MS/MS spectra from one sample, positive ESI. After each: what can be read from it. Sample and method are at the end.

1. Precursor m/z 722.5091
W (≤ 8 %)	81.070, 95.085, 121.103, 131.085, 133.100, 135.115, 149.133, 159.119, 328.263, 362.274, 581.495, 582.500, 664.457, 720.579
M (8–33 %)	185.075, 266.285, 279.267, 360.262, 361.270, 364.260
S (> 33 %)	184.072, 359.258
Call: Composition C41H73NO7P+; not identified further. Class: Glycerophospholipids. Elutes at 13.1 min.
Assigned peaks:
81.070 C6H9+
95.085 C7H11+
131.085 C10H11+
149.133 C11H17+
266.285 C18H36N+
279.267 C19H35O+
328.263 C22H34NO+
359.258 C23H35O3+
364.260 C18H39NO4P+
581.495 C39H65O3+
582.500 C35H69NO3P+

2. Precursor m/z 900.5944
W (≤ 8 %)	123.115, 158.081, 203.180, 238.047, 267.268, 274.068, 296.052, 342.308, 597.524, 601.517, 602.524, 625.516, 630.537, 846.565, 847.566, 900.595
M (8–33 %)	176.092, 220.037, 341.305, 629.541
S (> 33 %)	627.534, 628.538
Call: Composition C48H87NO12P+; not identified further. Elutes at 13.1 min.
Assigned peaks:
158.081 C7H12NO3+
176.092 C7H14NO4+
220.037 C7H11NO5P+
274.068 C7H17NO8P+
296.052 C9H15NO8P+
341.305 C21H41O3+
601.517 C39H69O4+
627.534 C41H71O4+
846.565 C48H81NO9P+ (3 H2O lost)
847.566 C45H84O12P+ (C3H3N lost)
900.595 precursor

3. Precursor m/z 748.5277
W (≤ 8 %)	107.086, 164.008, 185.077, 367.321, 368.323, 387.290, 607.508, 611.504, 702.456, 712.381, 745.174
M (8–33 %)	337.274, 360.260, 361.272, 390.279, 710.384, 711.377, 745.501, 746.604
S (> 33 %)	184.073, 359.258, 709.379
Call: Composition C43H75NO7P+; not identified further. Elutes at 13.1 min.
Assigned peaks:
107.086 C8H11+
337.274 C21H37O3+
359.258 C23H35O3+
361.272 C23H37O3+
367.321 C23H43O3+
387.290 C25H39O3+
390.279 C27H36NO+
607.508 C41H67O3+

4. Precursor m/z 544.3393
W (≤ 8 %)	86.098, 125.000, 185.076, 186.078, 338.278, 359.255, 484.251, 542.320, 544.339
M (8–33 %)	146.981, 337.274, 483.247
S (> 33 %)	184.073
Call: [M+H]+ of LPC 20:4, C28H50NO7P. Elutes at 13.2 min.
Assigned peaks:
125.000 C2H6O4P+
337.274 C21H37O3+
544.339 precursor

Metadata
Source given for the study: food metagenome
MS platform: maXis
Sample metadata: material: ground bison
Data set: GFOP - subsets - Qemistree
MassIVE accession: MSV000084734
